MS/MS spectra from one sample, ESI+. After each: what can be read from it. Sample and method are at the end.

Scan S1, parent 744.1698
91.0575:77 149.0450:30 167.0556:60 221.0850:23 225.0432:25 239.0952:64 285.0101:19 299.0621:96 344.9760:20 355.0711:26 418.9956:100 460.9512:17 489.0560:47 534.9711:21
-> Not annotated. Elutes at 12.3 min.

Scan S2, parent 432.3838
81.0701:4 91.0543:21[C7H7+] 93.0700:39[C7H9+] 95.0856:5[C7H11+] 109.0648:4[C7H9O+] 110.0966:4 117.0702:4 119.0857:80[C9H11+] 136.1123:100[C9H14N+] 138.1276:4[C9H16N+] 151.1120:40[C10H15O+] 168.1385:42[C10H18NO+] 400.3582:6[C27H46NO+ loss of CH4O] 432.3832:11[C28H50NO2+ precursor]
-> Ion C28H50NO2+, likely [M+H]+ of C28H49NO2; structure open. Confidence 0.73. Elutes at 12.3 min.

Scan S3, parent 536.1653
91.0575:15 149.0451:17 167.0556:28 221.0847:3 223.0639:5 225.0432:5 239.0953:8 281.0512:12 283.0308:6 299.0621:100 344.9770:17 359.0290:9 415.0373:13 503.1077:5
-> Unknown. Elutes at 12.3 min.

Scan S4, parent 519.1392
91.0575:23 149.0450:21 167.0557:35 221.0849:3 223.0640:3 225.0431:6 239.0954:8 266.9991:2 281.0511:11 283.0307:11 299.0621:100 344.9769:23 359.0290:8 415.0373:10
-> Unknown. Elutes at 12.4 min.

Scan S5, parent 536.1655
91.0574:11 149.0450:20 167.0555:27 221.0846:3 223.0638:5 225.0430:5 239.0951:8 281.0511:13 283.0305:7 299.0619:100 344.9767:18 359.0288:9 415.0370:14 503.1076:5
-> Not annotated. Elutes at 12.4 min.

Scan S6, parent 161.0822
79.0294:19[C4H3N2+ loss of C4H6N2] 81.0449:2 93.0449:19[C5H5N2+ loss of C3H4N2] 95.0604:3 96.0446:3 107.0603:3 108.0555:2 119.0605:4[C7H7N2+ loss of CH2N2] 120.0557:56[C6H6N3+ loss of C2H3N] 121.0635:98[C6H7N3+•] 134.0714:15[C7H8N3+ loss of HCN] 135.0664:2 138.0663:12 161.0824:100[C8H9N4+ precursor]
-> Ion formula C8H9N4+; adduct and structure open. Confidence 1.00. Elutes at 12.4 min.

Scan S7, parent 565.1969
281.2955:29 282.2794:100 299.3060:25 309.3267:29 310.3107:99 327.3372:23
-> Not annotated. Elutes at 12.4 min.

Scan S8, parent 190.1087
80.0498:10[C5H6N+] 85.0399:6 107.0604:5[C6H7N2+ loss of C3H5N3] 108.0559:12[C5H6N3+ loss of C4H6N2] 110.0714:4 122.0716:7[C6H8N3+ loss of C3H4N2] 124.0870:6[C6H10N3+ loss of C3H2N2] 132.0558:7[C7H6N3+ loss of C2H6N2] 148.0868:7[C8H10N3+ loss of CH2N2] 149.0822:100[C7H9N4+ loss of C2H3N] 150.0903:7 163.0979:5[C8H11N4+ loss of HCN] 173.0824:18[C9H9N4+ loss of NH3] 190.1083:33[C9H12N5+ precursor]
-> Ion formula C9H12N5+; adduct and structure open. Confidence 0.99. Elutes at 12.4 min.

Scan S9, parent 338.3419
81.0701:27[C6H9+] 83.0857:47[C6H11+] 95.0857:28[C7H11+] 97.0650:15[C6H9O+] 97.1013:46[C7H13+] 109.1013:23[C8H13+] 111.1171:24[C8H15+] 114.0917:18[C6H12NO+] 121.1014:27[C9H13+] 135.1170:23[C10H15+] 149.1330:20[C11H17+] 303.3051:31[C22H39+ loss of H2O + NH3] 321.3156:42[C22H41O+ loss of NH3] 338.3424:100[C22H44NO+ precursor]
-> Ion C22H44NO+, likely [M+H]+ of C22H43NO; structure open. Class: Fatty Acyls. Confidence 0.96. Elutes at 12.5 min.

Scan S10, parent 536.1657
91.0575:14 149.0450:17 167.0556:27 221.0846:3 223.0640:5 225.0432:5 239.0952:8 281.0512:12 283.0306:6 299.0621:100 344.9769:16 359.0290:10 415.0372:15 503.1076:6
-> No confident match or formula. Elutes at 12.5 min.

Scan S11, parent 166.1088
124.0871:10[C6H10N3+ loss of CH2N2] 125.0823:100[C5H9N4+ loss of C2H3N] 149.0822:17[C7H9N4+ loss of NH3] 166.1089:34[C7H12N5+ precursor]
-> Ion formula C7H12N5+; adduct and structure open. Confidence 1.00. Elutes at 12.5 min.

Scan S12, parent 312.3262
81.0703:1[C6H9+] 85.1011:1[C6H13+] 87.0442:2 88.0759:8[C4H10NO+] 97.0650:1[C6H9O+] 102.0917:3[C5H12NO+] 117.0550:1 121.1016:1[C9H13+] 127.8257:1 277.2168:1 295.1546:3 312.3272:100[C20H42NO+ precursor]
-> Ion C20H42NO+, likely [M+H]+ of C20H41NO; structure open. Confidence 0.92. Elutes at 12.5 min.
Ranked candidates for C20H41NO [M+H]+: Icosanamide, CCCCCCCCCCCCCCCCCCCC(N)=O: 0.39; 4-hexadecylmorpholine, CCCCCCCCCCCCCCCCN1CCOCC1: 0.26; none of these: 0.35

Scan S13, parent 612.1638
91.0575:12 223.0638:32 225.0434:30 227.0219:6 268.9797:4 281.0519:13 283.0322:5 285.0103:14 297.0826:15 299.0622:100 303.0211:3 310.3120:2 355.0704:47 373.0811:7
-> Not annotated. Elutes at 12.5 min.

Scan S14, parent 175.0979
83.0606:13[C4H7N2+ loss of C5H4N2] 92.0370:4 93.0451:20[C5H5N2+ loss of C4H6N2] 95.0605:3[C5H7N2+ loss of C4H4N2] 107.0606:13[C6H7N2+ loss of C3H4N2] 111.0555:6 122.0716:3[C6H8N3+ loss of C3H3N] 123.0793:3 133.0638:3 134.0717:53[C7H8N3+ loss of C2H3N] 135.0793:36[C7H9N3+•] 148.0872:16[C8H10N3+ loss of HCN] 158.0715:3[C9H8N3+ loss of NH3] 175.0981:100[C9H11N4+ precursor]
-> Ion formula C9H11N4+; adduct and structure open. Confidence 0.97. Elutes at 12.6 min.

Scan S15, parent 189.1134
107.0605:85[C6H7N2+ loss of C4H6N2] 108.0688:3 118.9492:3 119.9571:2 120.9650:6 121.0763:3 121.9729:9 148.0870:100[C8H10N3+ loss of C2H3N] 149.0949:4 162.1026:3 189.1137:48[C10H13N4+ precursor]
-> Ion formula C10H13N4+; adduct and structure open. Confidence 0.99. Elutes at 12.6 min.

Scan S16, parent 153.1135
85.0762:9[C4H9N2+ loss of C3H4N2] 89.0021:17 95.0605:23[C5H7N2+ loss of C2H6N2] 98.0074:9 109.0763:6[C6H9N2+ loss of CH4N2] 110.0715:17[C5H8N3+ loss of C2H5N] 111.0796:14 111.0917:21[C6H11N2+ loss of CH2N2] 112.0510:3 112.0871:100[C5H10N3+ loss of C2H3N] 117.9596:6 126.1026:3 136.0871:42[C7H10N3+ loss of NH3] 153.1136:55[C7H13N4+ precursor]
-> Ion formula C7H13N4+; adduct and structure open. Confidence 1.00. Elutes at 12.6 min.

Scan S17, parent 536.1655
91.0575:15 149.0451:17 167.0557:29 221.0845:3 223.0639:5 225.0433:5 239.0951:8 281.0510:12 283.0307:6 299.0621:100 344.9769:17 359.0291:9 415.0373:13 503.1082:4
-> Unassigned. Elutes at 12.6 min.

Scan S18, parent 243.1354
81.0450:3 95.0604:3 97.0762:3 107.0606:3 120.0555:8[C6H6N3+] 122.0716:4 161.0824:84[C8H9N4+ loss of C4H6N2] 163.0980:4[C8H11N4+ loss of C4H4N2] 175.0978:3 179.0929:43 202.1089:100[C10H12N5+ loss of C2H3N] 203.1168:3 220.1196:95 243.1362:31[C12H15N6+ precursor]
-> Ion formula C12H15N6+; adduct and structure open. Another ion of the same compound would help confirm this. Confidence 0.97. Elutes at 12.6 min.

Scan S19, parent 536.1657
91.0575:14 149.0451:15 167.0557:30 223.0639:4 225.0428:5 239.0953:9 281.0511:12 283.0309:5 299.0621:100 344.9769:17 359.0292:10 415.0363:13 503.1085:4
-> Unassigned. Elutes at 12.7 min.

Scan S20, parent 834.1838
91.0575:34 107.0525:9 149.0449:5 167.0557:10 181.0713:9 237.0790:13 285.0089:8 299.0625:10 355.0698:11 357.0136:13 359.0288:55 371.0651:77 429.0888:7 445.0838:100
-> Not annotated. Elutes at 12.7 min.

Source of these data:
Source given for the study: environmental samples
Mass spectrometer: Q Exactive
Study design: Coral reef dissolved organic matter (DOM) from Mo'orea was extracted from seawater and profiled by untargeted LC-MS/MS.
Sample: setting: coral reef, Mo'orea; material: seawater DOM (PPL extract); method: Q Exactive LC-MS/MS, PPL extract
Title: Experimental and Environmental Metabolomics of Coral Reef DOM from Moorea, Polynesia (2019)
